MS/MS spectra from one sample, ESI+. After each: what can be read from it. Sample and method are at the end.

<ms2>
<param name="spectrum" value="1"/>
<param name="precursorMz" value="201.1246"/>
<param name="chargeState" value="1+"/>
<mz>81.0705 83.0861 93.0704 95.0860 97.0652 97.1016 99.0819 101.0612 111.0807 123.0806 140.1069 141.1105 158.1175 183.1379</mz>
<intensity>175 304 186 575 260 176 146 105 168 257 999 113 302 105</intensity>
<ion>"C6H9+" "C6H11+" "C7H9+" "C7H11+" "C6H9O+" "C7H13+" "" "" "C7H11O+" "" "C8H14NO+" "" "C8H16NO2+" ""</ion>
</ms2>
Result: Composition C9H17N2O3+; not identified further. Confidence 1.00. Observed at 1.9 min.

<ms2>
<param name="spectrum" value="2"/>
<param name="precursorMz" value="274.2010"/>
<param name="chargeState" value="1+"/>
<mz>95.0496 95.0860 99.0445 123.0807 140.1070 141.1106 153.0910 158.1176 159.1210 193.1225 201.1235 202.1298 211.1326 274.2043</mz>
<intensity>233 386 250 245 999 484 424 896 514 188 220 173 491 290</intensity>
<ion>"C6H7O+" "C7H11+" "C5H7O2+" "" "" "" "" "C8H16NO2+" "" "C12H17O2+" "" "" "C12H19O3+" "precursor"</ion>
</ms2>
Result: Composition C14H28NO4+; not identified further. Confidence 0.99. Observed at 1.9 min.

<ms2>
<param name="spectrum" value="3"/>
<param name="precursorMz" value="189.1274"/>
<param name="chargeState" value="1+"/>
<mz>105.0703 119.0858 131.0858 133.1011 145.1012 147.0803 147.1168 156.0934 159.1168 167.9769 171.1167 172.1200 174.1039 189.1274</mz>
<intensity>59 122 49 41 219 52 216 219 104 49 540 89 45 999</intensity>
<ion>"C8H9+" "C9H11+" "C10H11+" "C10H13+" "C11H13+" "C10H11O+" "C11H15+" "C12H12+•" "C12H15+" "" "C13H15+" "" "" "precursor"</ion>
</ms2>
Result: Composition C13H17O+; not identified further. Confidence 1.00. Observed at 1.9 min.

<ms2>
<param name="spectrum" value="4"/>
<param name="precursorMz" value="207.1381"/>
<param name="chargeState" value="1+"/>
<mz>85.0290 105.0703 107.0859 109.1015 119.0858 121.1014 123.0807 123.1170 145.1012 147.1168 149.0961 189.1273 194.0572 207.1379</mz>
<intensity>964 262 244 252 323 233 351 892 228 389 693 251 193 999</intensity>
<ion>"C4H5O2+" "C8H9+" "C8H11+" "C8H13+" "C9H11+" "C9H13+" "" "C9H15+" "C11H13+" "C11H15+" "C10H13O+" "C13H17O+" "" "precursor"</ion>
</ms2>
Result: Composition C13H19O2+; not identified further. Confidence 0.99. Observed at 1.9 min.

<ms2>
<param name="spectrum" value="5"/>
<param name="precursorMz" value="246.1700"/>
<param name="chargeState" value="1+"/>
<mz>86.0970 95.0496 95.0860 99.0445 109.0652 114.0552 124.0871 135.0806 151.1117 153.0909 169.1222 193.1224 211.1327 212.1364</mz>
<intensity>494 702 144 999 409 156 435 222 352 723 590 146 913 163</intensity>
<ion>"" "C6H7O+" "C7H11+" "C5H7O2+" "C7H9O+" "" "" "" "C10H15O+" "C9H13O2+" "C10H17O2+" "C12H17O2+" "C12H19O3+" ""</ion>
</ms2>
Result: Composition C12H24NO4+; not identified further. Confidence 1.00. Observed at 2.0 min.

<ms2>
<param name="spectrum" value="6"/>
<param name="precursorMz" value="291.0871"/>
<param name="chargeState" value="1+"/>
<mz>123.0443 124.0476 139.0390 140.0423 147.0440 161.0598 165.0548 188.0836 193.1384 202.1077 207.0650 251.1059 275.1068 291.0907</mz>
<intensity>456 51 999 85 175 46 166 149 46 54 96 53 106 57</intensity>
<ion>"C7H7O2+" "" "C7H7O3+" "" "C9H7O2+" "C10H9O2+" "C9H9O3+" "" "" "" "C11H11O4+" "" "" ""</ion>
</ms2>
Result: Formula C15H14O6, ion [M+H]+. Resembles epicatechin (Oc1cc(O)c2c(c1)OC(c1ccc(O)c(O)c1)C(O)C2) but not peak for peak; possibly an isomer. The isomer 3`,4,4`,5,7-Pentahydroxyflavan (Oc1cc(O)c2c(c1)OC(c1ccc(O)c(O)c1)CC2O) fits about as well. Observed at 2.0 min.

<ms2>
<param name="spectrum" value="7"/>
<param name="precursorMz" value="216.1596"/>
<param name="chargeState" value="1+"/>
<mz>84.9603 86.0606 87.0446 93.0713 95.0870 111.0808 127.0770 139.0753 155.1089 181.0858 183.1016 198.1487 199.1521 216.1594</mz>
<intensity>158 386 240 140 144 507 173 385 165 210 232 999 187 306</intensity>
<ion>"" "C4H8NO+" "C4H7O2+" "" "" "C7H11O+" "" "C8H11O2+" "" "" "" "C11H20NO2+" "" "precursor"</ion>
</ms2>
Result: Likely formula C11H21NO3 ([M+H]+, ion C11H22NO3+). Confidence 0.90. Observed at 2.0 min.

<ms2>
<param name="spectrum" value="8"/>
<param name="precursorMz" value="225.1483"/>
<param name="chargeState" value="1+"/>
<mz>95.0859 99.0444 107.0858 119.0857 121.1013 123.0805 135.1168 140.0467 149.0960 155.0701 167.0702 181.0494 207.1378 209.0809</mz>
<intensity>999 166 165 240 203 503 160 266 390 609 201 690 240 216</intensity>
<ion>"C7H11+" "C5H7O2+" "C8H11+" "C9H11+" "C9H13+" "" "C10H15+" "C7H8O3+•" "C10H13O+" "C8H11O3+" "C9H11O3+" "" "C13H19O2+" ""</ion>
</ms2>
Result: Likely formula C13H20O3 ([M+H]+, ion C13H21O3+). Confidence 0.96. Observed at 2.0 min.

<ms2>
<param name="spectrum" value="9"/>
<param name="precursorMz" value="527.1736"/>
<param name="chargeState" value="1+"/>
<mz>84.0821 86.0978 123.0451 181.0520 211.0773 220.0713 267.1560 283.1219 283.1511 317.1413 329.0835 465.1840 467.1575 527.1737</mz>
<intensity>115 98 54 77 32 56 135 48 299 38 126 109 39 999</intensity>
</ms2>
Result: No annotation. Observed at 2.1 min.

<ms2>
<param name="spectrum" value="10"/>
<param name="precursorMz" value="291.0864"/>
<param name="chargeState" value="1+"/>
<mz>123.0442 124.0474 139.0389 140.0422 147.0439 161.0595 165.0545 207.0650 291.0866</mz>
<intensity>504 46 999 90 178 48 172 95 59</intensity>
<ion>"C7H7O2+" "" "C7H7O3+" "" "C9H7O2+" "C10H9O2+" "C9H9O3+" "C11H11O4+" "precursor"</ion>
</ms2>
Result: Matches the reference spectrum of epicatechin. Formula C15H14O6, ion [M+H]+, structure Oc1cc(O)c2c(c1)OC(c1ccc(O)c(O)c1)C(O)C2. Could also be 3`,4,4`,5,7-Pentahydroxyflavan (Oc1cc(O)c2c(c1)OC(c1ccc(O)c(O)c1)CC2O). Observed at 2.1 min.

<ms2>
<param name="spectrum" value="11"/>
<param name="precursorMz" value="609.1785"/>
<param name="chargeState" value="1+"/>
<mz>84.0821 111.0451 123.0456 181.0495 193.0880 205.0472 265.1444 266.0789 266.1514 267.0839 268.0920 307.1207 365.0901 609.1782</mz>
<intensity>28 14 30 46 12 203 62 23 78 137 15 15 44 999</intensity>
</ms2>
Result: No confident match or formula. Observed at 2.1 min.

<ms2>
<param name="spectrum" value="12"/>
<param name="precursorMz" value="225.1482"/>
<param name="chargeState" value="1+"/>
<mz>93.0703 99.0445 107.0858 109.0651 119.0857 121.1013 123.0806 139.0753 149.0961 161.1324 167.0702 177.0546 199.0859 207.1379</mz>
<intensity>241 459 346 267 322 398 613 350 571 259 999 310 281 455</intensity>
<ion>"C7H9+" "C5H7O2+" "C8H11+" "C7H9O+" "C9H11+" "C9H13+" "" "C8H11O2+" "C10H13O+" "C12H17+" "C9H11O3+" "" "" "C13H19O2+"</ion>
</ms2>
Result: Composition C13H21O3+; not identified further. Confidence 1.00. Observed at 2.1 min.

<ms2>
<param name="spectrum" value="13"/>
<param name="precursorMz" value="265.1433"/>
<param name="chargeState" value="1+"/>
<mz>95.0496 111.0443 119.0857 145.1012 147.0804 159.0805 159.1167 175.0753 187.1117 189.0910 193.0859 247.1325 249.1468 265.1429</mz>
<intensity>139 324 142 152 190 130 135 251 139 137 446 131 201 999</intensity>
<ion>"C6H7O+" "C6H7O2+" "C9H11+" "C11H13+" "C10H11O+" "C11H11O+" "C12H15+" "C11H11O2+" "C13H15O+" "C12H13O2+" "C11H13O3+" "C15H19O3+" "" "precursor"</ion>
</ms2>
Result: Composition C15H21O4+; not identified further. Confidence 1.00. Observed at 2.2 min.

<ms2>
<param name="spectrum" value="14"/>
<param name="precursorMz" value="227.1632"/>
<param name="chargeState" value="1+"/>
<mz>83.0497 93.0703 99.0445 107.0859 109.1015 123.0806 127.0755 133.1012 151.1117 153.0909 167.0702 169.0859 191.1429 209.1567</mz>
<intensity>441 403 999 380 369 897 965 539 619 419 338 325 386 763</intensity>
<ion>"C5H7O+" "C7H9+" "C5H7O2+" "C8H11+" "C8H13+" "" "C7H11O2+" "C10H13+" "C10H15O+" "C9H13O2+" "" "C9H13O3+" "C13H19O+" ""</ion>
</ms2>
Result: Likely formula C13H22O3 ([M+H]+, ion C13H23O3+). Confidence 0.99. Observed at 2.2 min.

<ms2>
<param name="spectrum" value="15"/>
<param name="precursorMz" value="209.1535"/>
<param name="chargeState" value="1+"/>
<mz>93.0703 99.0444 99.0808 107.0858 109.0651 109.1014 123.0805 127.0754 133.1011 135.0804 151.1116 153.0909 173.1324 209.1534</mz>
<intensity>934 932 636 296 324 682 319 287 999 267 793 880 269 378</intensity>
<ion>"C7H9+" "C5H7O2+" "C6H11O+" "C8H11+" "C7H9O+" "C8H13+" "" "C7H11O2+" "C10H13+" "" "C10H15O+" "C9H13O2+" "C13H17+" "precursor"</ion>
</ms2>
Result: The ion is best explained as C13H21O2+. Possibly an in-source product of scan 14. Observed at 2.2 min.

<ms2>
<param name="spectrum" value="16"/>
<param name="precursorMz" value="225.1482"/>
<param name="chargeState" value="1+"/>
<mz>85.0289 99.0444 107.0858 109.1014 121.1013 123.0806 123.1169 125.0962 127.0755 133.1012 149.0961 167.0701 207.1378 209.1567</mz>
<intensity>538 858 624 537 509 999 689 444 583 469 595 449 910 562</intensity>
<ion>"C4H5O2+" "C5H7O2+" "C8H11+" "C8H13+" "C9H13+" "" "C9H15+" "" "C7H11O2+" "C10H13+" "C10H13O+" "C9H11O3+" "C13H19O2+" ""</ion>
</ms2>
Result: Composition C13H21O3+; not identified further. Confidence 1.00. Observed at 2.2 min.

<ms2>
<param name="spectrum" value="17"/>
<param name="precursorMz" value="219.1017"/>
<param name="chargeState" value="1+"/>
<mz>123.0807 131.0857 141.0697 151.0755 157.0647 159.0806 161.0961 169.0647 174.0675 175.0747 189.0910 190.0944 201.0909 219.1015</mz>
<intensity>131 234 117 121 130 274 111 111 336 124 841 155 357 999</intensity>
<ion>"" "C10H11+" "C11H9+" "C9H11O2+" "C11H9O+" "C11H11O+" "C11H13O+" "C12H9O+" "C11H10O2+•" "C11H11O2+" "C12H13O2+" "" "C13H13O2+" "precursor"</ion>
</ms2>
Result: Composition C13H15O3+; not identified further. Confidence 1.00. Observed at 2.3 min.

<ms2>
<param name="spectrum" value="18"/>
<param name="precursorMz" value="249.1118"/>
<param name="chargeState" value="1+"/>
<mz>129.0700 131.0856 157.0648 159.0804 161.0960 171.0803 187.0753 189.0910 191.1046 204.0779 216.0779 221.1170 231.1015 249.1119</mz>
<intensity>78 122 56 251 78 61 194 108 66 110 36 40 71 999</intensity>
<ion>"C10H9+" "C10H11+" "C11H9O+" "C11H11O+" "C11H13O+" "C12H11O+" "C12H11O2+" "C12H13O2+" "" "C12H12O3+•" "C13H12O3+•" "C13H17O3+" "C14H15O3+" "precursor"</ion>
</ms2>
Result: Composition C14H17O4+; not identified further. Possibly formed in the source. Confidence 1.00. Observed at 2.3 min.

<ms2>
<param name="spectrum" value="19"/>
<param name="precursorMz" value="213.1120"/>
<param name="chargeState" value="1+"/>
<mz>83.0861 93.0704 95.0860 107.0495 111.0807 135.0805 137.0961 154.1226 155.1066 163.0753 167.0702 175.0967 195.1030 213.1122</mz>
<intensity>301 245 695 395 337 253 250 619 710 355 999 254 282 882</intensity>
<ion>"C6H11+" "C7H9+" "C7H11+" "C7H7O+" "C7H11O+" "" "C9H13O+" "" "C9H15O2+" "C10H11O2+" "C9H11O3+" "C8H15O4+" "" "precursor"</ion>
</ms2>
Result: Likely formula C11H16O4 ([M+H]+, ion C11H17O4+). Confidence 0.90. Observed at 2.3 min.
Structure candidates for C11H16O4 [M+H]+, most likely first: 4-(3-hydroxypropyl)-2,6-dimethoxyphenol, COc1cc(CCCO)cc(OC)c1O: 0.15 | not listed: 0.85

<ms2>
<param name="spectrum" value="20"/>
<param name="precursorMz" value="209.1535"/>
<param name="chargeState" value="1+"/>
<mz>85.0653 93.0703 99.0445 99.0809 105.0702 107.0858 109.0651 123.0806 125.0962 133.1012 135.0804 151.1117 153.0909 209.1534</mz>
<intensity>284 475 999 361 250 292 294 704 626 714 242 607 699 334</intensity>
<ion>"C5H9O+" "C7H9+" "C5H7O2+" "C6H11O+" "C8H9+" "C8H11+" "C7H9O+" "" "" "C10H13+" "" "C10H15O+" "C9H13O2+" "precursor"</ion>
</ms2>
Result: Composition C13H21O2+; not identified further. Confidence 1.00. Observed at 2.3 min.

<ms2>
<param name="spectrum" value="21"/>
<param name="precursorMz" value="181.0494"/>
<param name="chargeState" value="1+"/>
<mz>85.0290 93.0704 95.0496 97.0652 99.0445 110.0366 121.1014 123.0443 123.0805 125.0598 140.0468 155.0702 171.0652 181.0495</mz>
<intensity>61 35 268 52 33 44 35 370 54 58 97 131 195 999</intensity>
<ion>"C4H5O2+" "C7H9+" "C6H7O+" "C6H9O+" "C5H7O2+" "C6H6O2+•" "" "C7H7O2+" "" "C7H9O2+" "C7H8O3+•" "" "" "precursor"</ion>
</ms2>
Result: Composition C9H9O4+; not identified further. Possibly formed in the source. Confidence 1.00. Observed at 2.4 min.

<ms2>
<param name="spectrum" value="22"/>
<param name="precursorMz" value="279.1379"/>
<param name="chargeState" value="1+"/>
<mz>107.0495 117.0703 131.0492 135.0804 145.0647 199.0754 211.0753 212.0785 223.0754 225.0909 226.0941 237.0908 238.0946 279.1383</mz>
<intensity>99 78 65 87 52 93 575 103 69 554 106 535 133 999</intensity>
<ion>"C7H7O+" "C9H9+" "C9H7O+" "" "C10H9O+" "C13H11O2+" "C14H11O2+" "" "C15H11O2+" "C15H13O2+" "" "C16H13O2+" "" "precursor"</ion>
</ms2>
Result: Composition C19H19O2+; not identified further. Confidence 0.99. Observed at 2.4 min.

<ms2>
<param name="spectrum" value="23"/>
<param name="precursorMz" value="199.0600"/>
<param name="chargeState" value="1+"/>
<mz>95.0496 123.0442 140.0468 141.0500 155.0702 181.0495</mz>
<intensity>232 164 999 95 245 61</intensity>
<ion>"C6H7O+" "C7H7O2+" "C7H8O3+•" "" "C8H11O3+" "C9H9O4+"</ion>
</ms2>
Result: [M+H]+ of Syringic acid (C9H10O5); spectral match. COc1cc(C(=O)O)cc(OC)c1O. Observed at 2.4 min.

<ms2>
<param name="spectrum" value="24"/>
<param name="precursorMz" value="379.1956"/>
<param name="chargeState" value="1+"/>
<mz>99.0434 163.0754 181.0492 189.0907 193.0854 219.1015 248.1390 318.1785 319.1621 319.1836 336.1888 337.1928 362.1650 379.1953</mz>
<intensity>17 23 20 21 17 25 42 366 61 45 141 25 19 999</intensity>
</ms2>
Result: No confident match or formula. Observed at 2.4 min.

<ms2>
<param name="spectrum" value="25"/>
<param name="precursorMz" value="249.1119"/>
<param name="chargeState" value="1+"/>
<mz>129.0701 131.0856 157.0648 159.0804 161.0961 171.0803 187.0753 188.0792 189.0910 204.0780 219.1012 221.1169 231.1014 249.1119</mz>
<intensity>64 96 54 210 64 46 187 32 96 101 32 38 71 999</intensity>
<ion>"C10H9+" "C10H11+" "C11H9O+" "C11H11O+" "C11H13O+" "C12H11O+" "C12H11O2+" "" "C12H13O2+" "C12H12O3+•" "C13H15O3+" "C13H17O3+" "C14H15O3+" "precursor"</ion>
</ms2>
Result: Composition C14H17O4+; not identified further. Confidence 1.00. Observed at 2.4 min.

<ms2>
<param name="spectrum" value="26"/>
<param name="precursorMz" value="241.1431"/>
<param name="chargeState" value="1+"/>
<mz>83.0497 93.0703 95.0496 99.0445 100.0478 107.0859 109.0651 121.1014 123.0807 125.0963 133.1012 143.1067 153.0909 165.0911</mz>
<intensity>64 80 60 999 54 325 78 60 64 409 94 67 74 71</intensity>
<ion>"C5H7O+" "C7H9+" "C6H7O+" "C5H7O2+" "" "C8H11+" "C7H9O+" "C9H13+" "" "" "C10H13+" "C8H15O2+" "C9H13O2+" "C10H13O2+"</ion>
</ms2>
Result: Likely formula C13H20O4 ([M+H]+, ion C13H21O4+). Confidence 0.83. Observed at 2.4 min.
Structure candidates for C13H20O4 [M+H]+, most likely first: 6,6-dimethylundecane-2,5,7,10-tetrone, CC(=O)CCC(=O)C(C)(C)C(=O)CCC(C)=O (in silico): 0.13 | tridecane-2,5,9,12-tetrone, CC(=O)CCC(=O)CCCC(=O)CCC(C)=O: 0.08 | CC12CCC3(OO1)C(C)(C)CCC(=O)C3(C)O2: 0.03 | not listed: 0.76

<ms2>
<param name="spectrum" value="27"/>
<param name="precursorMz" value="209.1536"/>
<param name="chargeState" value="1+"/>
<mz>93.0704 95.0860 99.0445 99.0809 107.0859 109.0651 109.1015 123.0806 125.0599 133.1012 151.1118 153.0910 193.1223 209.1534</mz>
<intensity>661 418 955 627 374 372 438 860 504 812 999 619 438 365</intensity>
<ion>"C7H9+" "C7H11+" "C5H7O2+" "C6H11O+" "C8H11+" "C7H9O+" "C8H13+" "" "C7H9O2+" "C10H13+" "C10H15O+" "C9H13O2+" "C12H17O2+" "precursor"</ion>
</ms2>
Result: Composition C13H21O2+; not identified further. Confidence 1.00. Observed at 2.4 min.

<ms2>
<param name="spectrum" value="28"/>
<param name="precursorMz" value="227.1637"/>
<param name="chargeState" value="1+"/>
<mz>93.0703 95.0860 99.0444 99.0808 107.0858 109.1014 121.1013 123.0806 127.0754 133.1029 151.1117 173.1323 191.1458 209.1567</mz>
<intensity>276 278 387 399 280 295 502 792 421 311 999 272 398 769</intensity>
<ion>"C7H9+" "C7H11+" "C5H7O2+" "C6H11O+" "C8H11+" "C8H13+" "C9H13+" "" "C7H11O2+" "" "C10H15O+" "C13H17+" "" ""</ion>
</ms2>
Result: Likely formula C13H22O3 ([M+H]+, ion C13H23O3+). Confidence 0.99. Observed at 2.4 min.

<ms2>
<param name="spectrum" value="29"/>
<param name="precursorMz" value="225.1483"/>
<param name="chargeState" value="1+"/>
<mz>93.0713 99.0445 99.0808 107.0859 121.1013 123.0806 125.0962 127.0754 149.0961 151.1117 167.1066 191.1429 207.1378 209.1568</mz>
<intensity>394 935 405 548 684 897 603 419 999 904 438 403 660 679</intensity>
<ion>"" "C5H7O2+" "C6H11O+" "C8H11+" "C9H13+" "" "" "C7H11O2+" "C10H13O+" "C10H15O+" "C10H15O2+" "" "C13H19O2+" ""</ion>
</ms2>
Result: Composition C13H21O3+; not identified further. Confidence 1.00. Observed at 2.5 min.

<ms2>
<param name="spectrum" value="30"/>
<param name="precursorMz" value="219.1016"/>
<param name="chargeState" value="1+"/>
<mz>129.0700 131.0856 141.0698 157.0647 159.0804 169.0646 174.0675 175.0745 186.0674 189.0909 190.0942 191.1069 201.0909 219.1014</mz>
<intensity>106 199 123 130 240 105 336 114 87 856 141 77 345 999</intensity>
<ion>"C10H9+" "C10H11+" "C11H9+" "C11H9O+" "C11H11O+" "C12H9O+" "C11H10O2+•" "C11H11O2+" "C12H10O2+•" "C12H13O2+" "" "C12H15O2+" "C13H13O2+" "precursor"</ion>
</ms2>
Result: Composition C13H15O3+; not identified further. Confidence 1.00. Observed at 2.5 min.

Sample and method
Study organism: Bike
MS platform: Q Exactive
Preparation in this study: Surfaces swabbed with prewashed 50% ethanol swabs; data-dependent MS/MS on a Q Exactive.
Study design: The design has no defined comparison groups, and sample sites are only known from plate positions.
Run details: material: swab of bike, helmet or lock surface; extract: 50% ethanol swab; setting: bike and helmet surfaces
Data set: Wide MS Course Human Habitat Group 1
